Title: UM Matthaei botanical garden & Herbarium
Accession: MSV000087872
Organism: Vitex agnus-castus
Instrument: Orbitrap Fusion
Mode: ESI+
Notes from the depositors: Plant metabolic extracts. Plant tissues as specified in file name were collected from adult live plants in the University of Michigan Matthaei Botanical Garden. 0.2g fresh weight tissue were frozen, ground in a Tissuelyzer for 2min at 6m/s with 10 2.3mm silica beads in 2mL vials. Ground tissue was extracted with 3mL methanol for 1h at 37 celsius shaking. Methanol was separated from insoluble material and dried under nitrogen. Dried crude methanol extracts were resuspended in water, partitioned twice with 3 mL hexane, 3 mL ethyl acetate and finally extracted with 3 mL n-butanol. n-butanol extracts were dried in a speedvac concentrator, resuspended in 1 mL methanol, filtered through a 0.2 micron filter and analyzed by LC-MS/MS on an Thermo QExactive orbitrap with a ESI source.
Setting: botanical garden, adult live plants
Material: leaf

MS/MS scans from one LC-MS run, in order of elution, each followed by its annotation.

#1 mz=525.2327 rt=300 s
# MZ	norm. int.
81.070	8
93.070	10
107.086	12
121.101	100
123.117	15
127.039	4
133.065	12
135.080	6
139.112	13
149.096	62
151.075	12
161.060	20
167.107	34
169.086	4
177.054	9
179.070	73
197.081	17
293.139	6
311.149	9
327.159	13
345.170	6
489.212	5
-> Ion formula C26H37O11+; adduct and structure open. (p = 1.00).
Peaks: 81.070 C6H9+; 93.070 C7H9+; 107.086 C8H11+; 121.101 C9H13+; 123.117 C9H15+; 127.039 C6H7O3+; 133.065 C9H9O+; 135.080 C9H11O+; 139.112 C9H15O+; 149.096 C10H13O+; 151.075 C9H11O2+; 161.060 C10H9O2+; 167.107 C10H15O2+; 169.086 C9H13O3+; 177.054 C10H9O3+; 179.070 C10H11O3+; 197.081 C10H13O4+; 293.139 C16H21O5+; 311.149 C16H23O6+; 327.159 C20H23O4+; 345.170 C20H25O5+; 489.212 C26H33O9+ (2 H2O lost)

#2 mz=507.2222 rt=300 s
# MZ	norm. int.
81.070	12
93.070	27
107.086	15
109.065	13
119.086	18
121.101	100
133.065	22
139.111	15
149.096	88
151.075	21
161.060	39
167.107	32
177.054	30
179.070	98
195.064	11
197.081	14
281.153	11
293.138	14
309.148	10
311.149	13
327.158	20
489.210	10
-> Ion formula C26H35O10+; adduct and structure open. (p = 1.00).
Peaks: 81.070 C6H9+; 93.070 C7H9+; 107.086 C8H11+; 109.065 C7H9O+; 119.086 C9H11+; 121.101 C9H13+; 133.065 C9H9O+; 139.111 C9H15O+; 149.096 C10H13O+; 151.075 C9H11O2+; 161.060 C10H9O2+; 167.107 C10H15O2+; 177.054 C10H9O3+; 179.070 C10H11O3+; 195.064 C10H11O4+; 197.081 C10H13O4+; 281.153 C19H21O2+; 293.138 C16H21O5+; 309.148 C20H21O3+; 311.149 C16H23O6+; 327.158 C20H23O4+; 489.210 C26H33O9+ (H2O lost)

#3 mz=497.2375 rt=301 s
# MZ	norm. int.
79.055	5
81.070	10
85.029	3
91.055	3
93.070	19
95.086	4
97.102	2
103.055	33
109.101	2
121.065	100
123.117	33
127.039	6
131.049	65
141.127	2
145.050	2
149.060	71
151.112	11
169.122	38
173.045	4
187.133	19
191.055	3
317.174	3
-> Ion formula C25H37O10+; adduct and structure open. (p = 0.95).
Peaks: 79.055 C6H7+; 81.070 C6H9+; 93.070 C7H9+; 103.055 C8H7+; 121.065 C8H9O+; 123.117 C9H15+; 127.039 C6H7O3+; 131.049 C9H7O+; 149.060 C9H9O2+; 151.112 C10H15O+; 169.122 C10H17O2+; 187.133 C10H19O3+

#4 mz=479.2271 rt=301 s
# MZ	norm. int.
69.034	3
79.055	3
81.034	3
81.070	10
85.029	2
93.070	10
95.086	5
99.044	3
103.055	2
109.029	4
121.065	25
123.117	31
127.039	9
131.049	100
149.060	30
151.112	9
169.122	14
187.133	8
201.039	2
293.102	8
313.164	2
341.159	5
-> Ion formula C25H35O9+; adduct and structure open. (p = 0.97).
Peaks: 81.070 C6H9+; 93.070 C7H9+; 95.086 C7H11+; 121.065 C8H9O+; 123.117 C9H15+; 127.039 C6H7O3+; 131.049 C9H7O+; 149.060 C9H9O2+; 151.112 C10H15O+; 169.122 C10H17O2+; 187.133 C10H19O3+; 293.102 C15H17O6+; 341.159 C17H25O7+

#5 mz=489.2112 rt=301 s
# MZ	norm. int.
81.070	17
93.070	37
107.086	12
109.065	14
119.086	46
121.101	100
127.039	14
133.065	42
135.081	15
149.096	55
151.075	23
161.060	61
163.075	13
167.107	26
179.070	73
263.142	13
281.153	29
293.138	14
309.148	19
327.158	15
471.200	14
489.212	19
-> Ion formula C26H33O9+; adduct and structure open. (p = 1.00).
Peaks: 81.070 C6H9+; 93.070 C7H9+; 107.086 C8H11+; 109.065 C7H9O+; 119.086 C9H11+; 121.101 C9H13+; 127.039 C6H7O3+; 133.065 C9H9O+; 135.081 C9H11O+; 149.096 C10H13O+; 151.075 C9H11O2+; 161.060 C10H9O2+; 163.075 C10H11O2+; 167.107 C10H15O2+; 179.070 C10H11O3+; 263.142 C19H19O+; 281.153 C19H21O2+; 293.138 C16H21O5+; 309.148 C20H21O3+; 327.158 C20H23O4+; 471.200 C26H31O8+ (H2O lost); 489.212 C26H33O9+ precursor

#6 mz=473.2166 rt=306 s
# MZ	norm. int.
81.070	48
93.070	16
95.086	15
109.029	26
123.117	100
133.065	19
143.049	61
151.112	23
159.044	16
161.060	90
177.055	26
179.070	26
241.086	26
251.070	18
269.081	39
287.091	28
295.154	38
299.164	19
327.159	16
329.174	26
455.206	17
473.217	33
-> Best ion formula, uncertain: C26H33O8+. (p = 0.65).
Peaks: 81.070 C6H9+; 93.070 C7H9+; 95.086 C7H11+; 109.029 C6H5O2+; 123.117 C9H15+; 133.065 C9H9O+; 143.049 C10H7O+; 151.112 C10H15O+; 159.044 C10H7O2+; 161.060 C10H9O2+; 177.055 C10H9O3+; 179.070 C10H11O3+; 241.086 C15H13O3+; 251.070 C16H11O3+; 269.081 C16H13O4+; 287.091 C16H15O5+; 295.154 C16H23O5+; 299.164 C19H23O3+; 327.159 C20H23O4+; 329.174 C20H25O4+; 455.206 C26H31O7+ (H2O lost); 473.217 C26H33O8+ precursor

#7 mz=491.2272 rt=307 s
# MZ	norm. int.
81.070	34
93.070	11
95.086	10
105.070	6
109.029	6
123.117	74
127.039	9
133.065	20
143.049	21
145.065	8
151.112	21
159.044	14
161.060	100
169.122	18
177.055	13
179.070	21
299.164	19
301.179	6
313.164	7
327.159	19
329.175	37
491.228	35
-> Best ion formula, uncertain: C26H35O9+. (p = 0.67).
Peaks: 81.070 C6H9+; 93.070 C7H9+; 95.086 C7H11+; 105.070 C8H9+; 109.029 C6H5O2+; 123.117 C9H15+; 127.039 C6H7O3+; 133.065 C9H9O+; 143.049 C10H7O+; 145.065 C10H9O+; 151.112 C10H15O+; 159.044 C10H7O2+; 161.060 C10H9O2+; 169.122 C10H17O2+; 177.055 C10H9O3+; 179.070 C10H11O3+; 299.164 C19H23O3+; 301.179 C19H25O3+; 313.164 C16H25O6+; 327.159 C20H23O4+; 329.175 C20H25O4+; 491.228 C26H35O9+ precursor

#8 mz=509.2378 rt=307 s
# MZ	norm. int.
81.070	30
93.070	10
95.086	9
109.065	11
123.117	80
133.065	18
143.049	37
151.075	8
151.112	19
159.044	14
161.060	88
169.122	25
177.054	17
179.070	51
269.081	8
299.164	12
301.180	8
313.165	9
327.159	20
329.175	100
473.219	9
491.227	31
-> Ion formula C26H37O10+; adduct and structure open. (p = 0.99).
Peaks: 81.070 C6H9+; 93.070 C7H9+; 95.086 C7H11+; 109.065 C7H9O+; 123.117 C9H15+; 133.065 C9H9O+; 143.049 C10H7O+; 151.075 C9H11O2+; 151.112 C10H15O+; 159.044 C10H7O2+; 161.060 C10H9O2+; 169.122 C10H17O2+; 177.054 C10H9O3+; 179.070 C10H11O3+; 269.081 C16H13O4+; 299.164 C19H23O3+; 301.180 C19H25O3+; 313.165 C16H25O6+; 327.159 C20H23O4+; 329.175 C20H25O4+; 473.219 C26H33O8+ (2 H2O lost); 491.227 C26H35O9+ (H2O lost)

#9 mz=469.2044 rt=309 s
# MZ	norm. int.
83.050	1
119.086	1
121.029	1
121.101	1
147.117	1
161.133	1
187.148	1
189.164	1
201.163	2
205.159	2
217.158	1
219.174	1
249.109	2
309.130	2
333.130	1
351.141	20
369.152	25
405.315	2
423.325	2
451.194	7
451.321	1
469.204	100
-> Ion C21H34NaO10+, likely [M+Na]+ of C21H34O10; structure open. (p = 0.97).
Peaks: 83.050 C5H7O+; 119.086 C9H11+; 121.101 C9H13+; 147.117 C11H15+; 187.148 C14H19+; 189.164 C14H21+; 201.163 C15H21+; 205.159 C14H21O+; 219.174 C15H23O+; 249.109 C12H18NaO4+; 309.130 C14H22NaO6+; 351.141 C16H24NaO7+; 369.152 C16H26NaO8+; 451.194 C21H32NaO9+ (H2O lost); 469.204 C21H34NaO10+ precursor

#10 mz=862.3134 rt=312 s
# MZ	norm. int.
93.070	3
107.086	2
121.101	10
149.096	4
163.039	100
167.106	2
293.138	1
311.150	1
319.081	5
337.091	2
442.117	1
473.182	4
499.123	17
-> Ion C41H52NO19+, likely [M+NH4]+ of C41H48O19; structure open. (p = 0.92).
Peaks: 121.101 C9H13+; 149.096 C10H13O+; 163.039 C9H7O3+; 319.081 C16H15O7+; 499.123 C25H23O11+

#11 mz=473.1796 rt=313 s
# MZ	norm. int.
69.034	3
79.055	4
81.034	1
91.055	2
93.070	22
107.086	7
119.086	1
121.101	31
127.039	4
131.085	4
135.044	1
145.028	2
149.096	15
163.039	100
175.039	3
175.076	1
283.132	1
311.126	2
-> Ion formula C25H29O9+; adduct and structure open. (p = 1.00).
Peaks: 93.070 C7H9+; 107.086 C8H11+; 121.101 C9H13+; 131.085 C10H11+; 149.096 C10H13O+; 163.039 C9H7O3+

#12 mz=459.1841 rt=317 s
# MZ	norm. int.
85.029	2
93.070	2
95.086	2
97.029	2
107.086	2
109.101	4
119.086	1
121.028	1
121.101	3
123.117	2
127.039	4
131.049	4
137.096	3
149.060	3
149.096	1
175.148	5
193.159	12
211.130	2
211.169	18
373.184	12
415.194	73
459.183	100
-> Ion formula C19H32NaO11+; adduct and structure open. Another ion of the same compound would help confirm this. (p = 0.90).
Peaks: 109.101 C8H13+; 121.101 C9H13+; 127.039 C6H7O3+; 131.049 C9H7O+; 137.096 C9H13O+; 175.148 C13H19+; 193.159 C13H21O+; 211.169 C13H23O2+; 373.184 C16H30NaO8+ (C3H2O3 lost); 415.194 C18H32NaO9+ (CO2 lost); 459.183 C19H32NaO11+ precursor

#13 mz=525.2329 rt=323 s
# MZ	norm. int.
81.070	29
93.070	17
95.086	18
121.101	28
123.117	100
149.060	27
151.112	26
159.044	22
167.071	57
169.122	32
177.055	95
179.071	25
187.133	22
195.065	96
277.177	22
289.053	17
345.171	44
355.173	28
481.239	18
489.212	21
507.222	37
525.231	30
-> Ion formula C26H37O11+; adduct and structure open. (p = 1.00).
Peaks: 81.070 C6H9+; 93.070 C7H9+; 95.086 C7H11+; 121.101 C9H13+; 123.117 C9H15+; 149.060 C9H9O2+; 151.112 C10H15O+; 159.044 C10H7O2+; 167.071 C9H11O3+; 169.122 C10H17O2+; 177.055 C10H9O3+; 179.071 C10H11O3+; 187.133 C10H19O3+; 195.065 C10H11O4+; 345.171 C20H25O5+; 489.212 C26H33O9+ (2 H2O lost); 507.222 C26H35O10+ (H2O lost); 525.231 C26H37O11+ precursor

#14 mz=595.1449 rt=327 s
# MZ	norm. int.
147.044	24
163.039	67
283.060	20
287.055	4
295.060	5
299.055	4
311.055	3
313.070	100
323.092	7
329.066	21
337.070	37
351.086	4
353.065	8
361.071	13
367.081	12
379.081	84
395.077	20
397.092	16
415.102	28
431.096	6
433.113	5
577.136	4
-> Ion formula C30H27O13+; adduct and structure open. (p = 1.00).
Peaks: 147.044 C9H7O2+; 163.039 C9H7O3+; 283.060 C16H11O5+; 295.060 C17H11O5+; 299.055 C16H11O6+; 313.070 C17H13O6+; 323.092 C19H15O5+; 329.066 C17H13O7+; 337.070 C19H13O6+; 353.065 C19H13O7+; 361.071 C21H13O6+; 367.081 C20H15O7+; 379.081 C21H15O7+; 395.077 C21H15O8+; 397.092 C21H17O8+; 415.102 C21H19O9+; 431.096 C21H19O10+; 433.113 C21H21O10+

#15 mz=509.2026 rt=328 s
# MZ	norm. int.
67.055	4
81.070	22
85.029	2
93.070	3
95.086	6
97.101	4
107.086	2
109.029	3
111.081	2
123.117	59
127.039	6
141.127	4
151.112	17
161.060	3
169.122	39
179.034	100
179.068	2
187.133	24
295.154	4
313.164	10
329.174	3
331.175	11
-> Ion C25H33O11+, likely [M+H]+ of C25H32O11; structure open. (p = 0.96).
Peaks: 81.070 C6H9+; 95.086 C7H11+; 97.101 C7H13+; 123.117 C9H15+; 127.039 C6H7O3+; 151.112 C10H15O+; 169.122 C10H17O2+; 179.034 C9H7O4+; 187.133 C10H19O3+; 313.164 C16H25O6+; 331.175 C16H27O7+

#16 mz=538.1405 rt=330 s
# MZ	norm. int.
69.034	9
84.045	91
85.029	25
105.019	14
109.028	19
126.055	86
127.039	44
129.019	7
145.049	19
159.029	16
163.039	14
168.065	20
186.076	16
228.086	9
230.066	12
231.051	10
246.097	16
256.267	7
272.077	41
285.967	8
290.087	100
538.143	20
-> Best ion formula, uncertain: C20H28NO16+. (p = 0.75).
Peaks: 69.034 C4H5O+; 84.045 C4H6NO+; 85.029 C4H5O2+; 105.019 C3H5O4+; 109.028 C6H5O2+; 126.055 C6H8NO2+; 127.039 C6H7O3+; 129.019 C5H5O4+; 145.049 C6H9O4+; 159.029 C6H7O5+; 163.039 C9H7O3+; 168.065 C8H10NO3+; 186.076 C8H12NO4+; 228.086 C10H14NO5+; 230.066 C9H12NO6+; 231.051 C9H11O7+; 246.097 C10H16NO6+; 272.077 C11H14NO7+; 285.967 C5H4NO13+; 290.087 C11H16NO8+; 538.143 C20H28NO16+ precursor

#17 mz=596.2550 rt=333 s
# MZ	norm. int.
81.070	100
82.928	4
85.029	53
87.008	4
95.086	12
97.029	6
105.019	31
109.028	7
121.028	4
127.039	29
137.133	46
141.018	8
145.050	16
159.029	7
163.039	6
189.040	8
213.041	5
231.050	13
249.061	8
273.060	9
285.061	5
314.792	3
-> Ion C25H42NO15+, likely [M+NH4]+ of C25H38O15; structure open. (p = 0.99).
Peaks: 81.070 C6H9+; 85.029 C4H5O2+; 95.086 C7H11+; 97.029 C5H5O2+; 105.019 C3H5O4+; 109.028 C6H5O2+; 127.039 C6H7O3+; 137.133 C10H17+; 141.018 C6H5O4+; 145.050 C6H9O4+; 159.029 C6H7O5+; 163.039 C9H7O3+; 189.040 C7H9O6+; 213.041 C9H9O6+; 231.050 C9H11O7+; 249.061 C9H13O8+; 273.060 C11H13O8+; 285.061 C12H13O8+

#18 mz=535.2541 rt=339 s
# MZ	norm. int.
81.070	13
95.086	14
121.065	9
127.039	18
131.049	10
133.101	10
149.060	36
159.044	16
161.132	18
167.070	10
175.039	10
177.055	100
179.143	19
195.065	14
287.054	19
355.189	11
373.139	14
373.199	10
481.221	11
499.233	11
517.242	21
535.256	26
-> Ion formula C28H39O10+; adduct and structure open. (p = 0.91).
Peaks: 81.070 C6H9+; 95.086 C7H11+; 121.065 C8H9O+; 127.039 C6H7O3+; 131.049 C9H7O+; 133.101 C10H13+; 149.060 C9H9O2+; 159.044 C10H7O2+; 161.132 C12H17+; 167.070 C9H11O3+; 175.039 C10H7O3+; 177.055 C10H9O3+; 179.143 C12H19O+; 195.065 C10H11O4+; 287.054 C15H11O6+; 355.189 C22H27O4+; 481.221 C28H33O7+ (3 H2O lost); 499.233 C28H35O8+ (2 H2O lost); 517.242 C28H37O9+ (H2O lost); 535.256 C28H39O10+ precursor

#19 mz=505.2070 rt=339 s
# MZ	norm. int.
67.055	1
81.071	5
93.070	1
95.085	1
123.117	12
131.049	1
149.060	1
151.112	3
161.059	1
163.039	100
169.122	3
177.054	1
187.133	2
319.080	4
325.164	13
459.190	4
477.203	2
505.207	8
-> Ion formula C26H33O10+; adduct and structure open. Class: Organooxygen compounds. (p = 0.97).
Peaks: 81.071 C6H9+; 123.117 C9H15+; 163.039 C9H7O3+; 325.164 C17H25O6+; 505.207 C26H33O10+ precursor

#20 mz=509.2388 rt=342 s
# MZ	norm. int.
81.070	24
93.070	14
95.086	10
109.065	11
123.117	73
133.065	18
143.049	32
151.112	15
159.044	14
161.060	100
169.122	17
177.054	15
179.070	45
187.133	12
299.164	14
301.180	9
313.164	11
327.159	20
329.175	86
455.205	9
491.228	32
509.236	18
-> Ion formula C26H37O10+; adduct and structure open. (p = 0.99).
Peaks: 81.070 C6H9+; 93.070 C7H9+; 95.086 C7H11+; 109.065 C7H9O+; 123.117 C9H15+; 133.065 C9H9O+; 143.049 C10H7O+; 151.112 C10H15O+; 159.044 C10H7O2+; 161.060 C10H9O2+; 169.122 C10H17O2+; 177.054 C10H9O3+; 179.070 C10H11O3+; 187.133 C10H19O3+; 299.164 C19H23O3+; 301.180 C19H25O3+; 313.164 C16H25O6+; 327.159 C20H23O4+; 329.175 C20H25O4+; 455.205 C26H31O7+ (3 H2O lost); 491.228 C26H35O9+ (H2O lost); 509.236 C26H37O10+ precursor

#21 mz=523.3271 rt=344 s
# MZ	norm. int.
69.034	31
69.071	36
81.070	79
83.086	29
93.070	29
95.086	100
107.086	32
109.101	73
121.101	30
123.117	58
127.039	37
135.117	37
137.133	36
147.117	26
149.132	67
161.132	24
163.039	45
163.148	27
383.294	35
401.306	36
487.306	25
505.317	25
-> Best ion formula, uncertain: C29H47O8+. (p = 0.83).
Peaks: 69.034 C4H5O+; 69.071 C5H9+; 81.070 C6H9+; 83.086 C6H11+; 93.070 C7H9+; 95.086 C7H11+; 107.086 C8H11+; 109.101 C8H13+; 121.101 C9H13+; 123.117 C9H15+; 127.039 C6H7O3+; 135.117 C10H15+; 137.133 C10H17+; 147.117 C11H15+; 149.132 C11H17+; 161.132 C12H17+; 163.039 C9H7O3+; 163.148 C12H19+; 383.294 C26H39O2+; 401.306 C26H41O3+; 487.306 C29H43O6+ (2 H2O lost); 505.317 C29H45O7+ (H2O lost)

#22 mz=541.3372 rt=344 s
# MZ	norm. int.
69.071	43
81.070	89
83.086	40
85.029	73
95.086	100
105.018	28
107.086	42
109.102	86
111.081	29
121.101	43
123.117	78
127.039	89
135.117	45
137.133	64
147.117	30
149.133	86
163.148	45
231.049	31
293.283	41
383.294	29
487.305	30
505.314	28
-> Ion formula C29H49O9+; adduct and structure open. (p = 0.97).
Peaks: 69.071 C5H9+; 81.070 C6H9+; 83.086 C6H11+; 85.029 C4H5O2+; 95.086 C7H11+; 105.018 C3H5O4+; 107.086 C8H11+; 109.102 C8H13+; 111.081 C7H11O+; 121.101 C9H13+; 123.117 C9H15+; 127.039 C6H7O3+; 135.117 C10H15+; 137.133 C10H17+; 147.117 C11H15+; 149.133 C11H17+; 163.148 C12H19+; 231.049 C9H11O7+; 293.283 C20H37O+; 383.294 C26H39O2+; 487.305 C29H43O6+ (3 H2O lost)

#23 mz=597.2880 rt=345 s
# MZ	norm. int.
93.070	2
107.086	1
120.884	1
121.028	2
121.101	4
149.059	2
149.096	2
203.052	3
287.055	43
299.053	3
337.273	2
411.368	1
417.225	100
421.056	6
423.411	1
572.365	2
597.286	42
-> Ion C28H46NaO12+, likely [M+Na]+ of C28H46O12; structure open. (p = 0.91).
Peaks: 121.101 C9H13+; 287.055 C15H11O6+; 417.225 C22H34NaO6+; 597.286 C28H46NaO12+ precursor

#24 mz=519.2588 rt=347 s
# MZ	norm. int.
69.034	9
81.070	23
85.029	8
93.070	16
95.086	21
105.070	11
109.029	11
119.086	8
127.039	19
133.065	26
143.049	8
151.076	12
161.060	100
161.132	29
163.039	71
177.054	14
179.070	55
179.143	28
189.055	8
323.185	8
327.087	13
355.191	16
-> Best ion formula, uncertain: C28H39O9+. (p = 0.58).
Peaks: 69.034 C4H5O+; 81.070 C6H9+; 85.029 C4H5O2+; 93.070 C7H9+; 95.086 C7H11+; 105.070 C8H9+; 109.029 C6H5O2+; 119.086 C9H11+; 127.039 C6H7O3+; 133.065 C9H9O+; 143.049 C10H7O+; 151.076 C9H11O2+; 161.060 C10H9O2+; 161.132 C12H17+; 163.039 C9H7O3+; 177.054 C10H9O3+; 179.070 C10H11O3+; 179.143 C12H19O+; 189.055 C11H9O3+; 323.185 C18H27O5+; 355.191 C22H27O4+

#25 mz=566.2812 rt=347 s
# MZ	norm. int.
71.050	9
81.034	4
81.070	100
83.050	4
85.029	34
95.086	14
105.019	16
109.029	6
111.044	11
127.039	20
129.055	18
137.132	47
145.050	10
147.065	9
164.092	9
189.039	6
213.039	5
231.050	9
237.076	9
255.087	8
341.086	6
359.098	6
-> Ion C25H44NO13+, likely [M+NH4]+ of C25H40O13; structure open. (p = 0.99).
Peaks: 71.050 C4H7O+; 81.034 C5H5O+; 81.070 C6H9+; 85.029 C4H5O2+; 95.086 C7H11+; 105.019 C3H5O4+; 109.029 C6H5O2+; 111.044 C6H7O2+; 127.039 C6H7O3+; 129.055 C6H9O3+; 137.132 C10H17+; 145.050 C6H9O4+; 147.065 C6H11O4+; 164.092 C6H14NO4+; 189.039 C7H9O6+; 213.039 C9H9O6+; 231.050 C9H11O7+; 237.076 C12H13O5+; 255.087 C12H15O6+
